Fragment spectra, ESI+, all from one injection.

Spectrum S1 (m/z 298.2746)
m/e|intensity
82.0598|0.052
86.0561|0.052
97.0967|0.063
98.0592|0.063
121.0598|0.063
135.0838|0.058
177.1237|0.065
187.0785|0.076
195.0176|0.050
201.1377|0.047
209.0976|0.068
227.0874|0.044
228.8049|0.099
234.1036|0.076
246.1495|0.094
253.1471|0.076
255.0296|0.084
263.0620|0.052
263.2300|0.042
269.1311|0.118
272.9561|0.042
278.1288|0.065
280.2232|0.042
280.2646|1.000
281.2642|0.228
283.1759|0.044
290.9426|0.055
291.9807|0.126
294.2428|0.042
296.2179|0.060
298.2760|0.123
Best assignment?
The ion is C18H36NO2+. Observed at 380 s.
Annotated peaks: m/z 98.0592 C5H8NO+; m/z 280.2646 C18H34NO+ (H2O lost); m/z 298.2760 C18H36NO2+ precursor

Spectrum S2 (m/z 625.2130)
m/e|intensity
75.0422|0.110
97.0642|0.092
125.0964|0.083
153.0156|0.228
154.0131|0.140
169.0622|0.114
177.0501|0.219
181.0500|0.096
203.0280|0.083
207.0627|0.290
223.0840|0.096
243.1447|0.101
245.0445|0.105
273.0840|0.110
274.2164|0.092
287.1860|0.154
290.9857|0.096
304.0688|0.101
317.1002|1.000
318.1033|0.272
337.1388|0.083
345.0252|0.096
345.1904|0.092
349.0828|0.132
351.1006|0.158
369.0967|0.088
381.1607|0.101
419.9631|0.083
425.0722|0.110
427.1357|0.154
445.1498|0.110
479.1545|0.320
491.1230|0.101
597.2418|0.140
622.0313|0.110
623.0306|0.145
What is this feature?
The ion is C29H37O15+. Likely class: Flavonoids. Observed at 189 s.
Annotated peaks: m/z 75.0422 C3H7O2+; m/z 97.0642 C6H9O+; m/z 125.0964 C8H13O+; m/z 181.0500 C9H9O4+; m/z 207.0627 C11H11O4+; m/z 245.0445 C13H9O5+; m/z 287.1860 C15H27O5+; m/z 317.1002 C17H17O6+; m/z 345.0252 C16H9O9+; m/z 345.1904 C17H29O7+; m/z 369.0967 C20H17O7+; m/z 425.0722 C18H17O12+; m/z 427.1357 C23H23O8+ (C6H14O7 lost); m/z 445.1498 C23H25O9+ (C6H12O6 lost); m/z 479.1545 C23H27O11+ (C6H10O4 lost)

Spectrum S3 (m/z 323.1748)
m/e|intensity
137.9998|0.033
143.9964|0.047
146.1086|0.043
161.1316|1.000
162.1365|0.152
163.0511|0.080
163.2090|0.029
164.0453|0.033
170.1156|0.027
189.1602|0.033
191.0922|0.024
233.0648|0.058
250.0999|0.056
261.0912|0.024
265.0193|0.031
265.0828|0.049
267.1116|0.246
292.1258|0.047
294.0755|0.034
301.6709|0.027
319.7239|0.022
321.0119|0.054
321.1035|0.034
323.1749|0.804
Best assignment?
Ion C20H23N2O2+, likely [M+H]+ of C20H22N2O2; structure open. Observed at 402 s.
Structure candidates for C20H22N2O2 [M+H]+, most likely first: 4-[2-(4-tert-butylphenyl)ethoxy]-1H-quinazolin-2-one, CC(C)(C)c1ccc(CCOc2nc(=O)[nH]c3ccccc23)cc1, p=0.10; CC(C)(C)c1ccc(CCOc2ncnc3cc(O)ccc23)cc1 (in silico), p=0.05; CC(C)(C)c1ccc(CCn2c(=O)[nH]c3ccccc3c2=O)cc1 (in silico), p=0.03; not listed, p=0.82
Annotated peaks: m/z 161.1316 C12H17+ (C8H6N2O2 lost); m/z 163.0511 C8H7N2O2+ (C12H16 lost); m/z 267.1116 C16H15N2O2+ (C4H8 lost); m/z 323.1749 C20H23N2O2+ precursor

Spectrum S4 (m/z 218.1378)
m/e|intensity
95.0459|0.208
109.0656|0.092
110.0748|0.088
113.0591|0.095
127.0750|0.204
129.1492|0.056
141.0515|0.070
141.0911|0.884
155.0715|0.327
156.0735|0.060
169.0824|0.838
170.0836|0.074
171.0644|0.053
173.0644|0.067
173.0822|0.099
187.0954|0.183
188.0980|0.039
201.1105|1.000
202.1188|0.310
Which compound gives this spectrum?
Ion C10H20NO4+, likely [M+NH4]+ of C10H16O4; structure open. Observed at 275 s.
Structure candidates for C10H16O4 [M+NH4]+, most likely first: dimethyl cyclohexane-1,1-dicarboxylate, COC(=O)C1(C(=O)OC)CCCCC1, p=0.09; dimethyl cyclohexanedicarboxylate, COC(=O)C1CCC(C(=O)OC)CC1, p=0.04; not listed, p=0.87
Annotated peaks: m/z 109.0656 C7H9O+ (C3H11NO3 lost); m/z 113.0591 C6H9O2+ (C4H11NO2 lost); m/z 127.0750 C7H11O2+ (C3H9NO2 lost); m/z 141.0911 C8H13O2+ (C2H7NO2 lost); m/z 187.0954 C9H15O4+ (CH5N lost); m/z 201.1105 C10H17O4+ (NH3 lost)

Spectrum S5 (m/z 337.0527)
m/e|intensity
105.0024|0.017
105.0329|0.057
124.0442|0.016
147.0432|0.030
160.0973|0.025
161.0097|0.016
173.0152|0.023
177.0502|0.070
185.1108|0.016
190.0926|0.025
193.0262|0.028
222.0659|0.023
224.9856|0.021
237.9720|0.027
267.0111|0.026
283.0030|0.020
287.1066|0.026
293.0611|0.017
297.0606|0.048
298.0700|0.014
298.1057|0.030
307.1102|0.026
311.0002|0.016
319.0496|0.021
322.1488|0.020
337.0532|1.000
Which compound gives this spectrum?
Ion C13H14NaO9+, likely [M+Na]+ of C13H14O9; structure open. This ion alone may not settle the call. Observed at 66 s.
Annotated peaks: m/z 105.0329 C7H5O+; m/z 147.0432 C9H7O2+ (C4H7NaO7 lost); m/z 177.0502 C8H10NaO3+ (C5H4O6 lost); m/z 283.0030 C9H8NaO9+ (C4H6 lost); m/z 293.0611 C12H14NaO7+ (CO2 lost); m/z 297.0606 C13H13O8+ (HNaO lost); m/z 337.0532 C13H14NaO9+ precursor

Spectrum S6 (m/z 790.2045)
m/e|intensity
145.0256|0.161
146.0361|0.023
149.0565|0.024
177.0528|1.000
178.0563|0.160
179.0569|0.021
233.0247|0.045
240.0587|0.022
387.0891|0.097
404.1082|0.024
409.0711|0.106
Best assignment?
Ion C32H40NO22+, likely [2M+NH4]+ of C16H18O11; structure open. This ion alone may not settle the call. Observed at 90 s.
Annotated peaks: m/z 177.0528 C10H9O3+; m/z 387.0891 C16H19O11+

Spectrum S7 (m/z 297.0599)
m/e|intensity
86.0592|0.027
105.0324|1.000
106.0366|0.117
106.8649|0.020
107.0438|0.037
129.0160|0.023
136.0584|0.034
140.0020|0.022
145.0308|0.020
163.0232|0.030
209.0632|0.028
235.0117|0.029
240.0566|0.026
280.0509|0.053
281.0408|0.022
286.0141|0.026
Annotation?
The ion is C13H13O8+. This ion alone may not settle the call. Observed at 71 s.
Annotated peaks: m/z 105.0324 C7H5O+ (C6H8O7 lost)

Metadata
Sample origin: Citrus sinensis
MS platform: maXis 4G
Material: leaf
Extract: ethanol (100%)
Dataset: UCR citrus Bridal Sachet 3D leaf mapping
Keywords: citrus, orange, HLB, greening, leaf
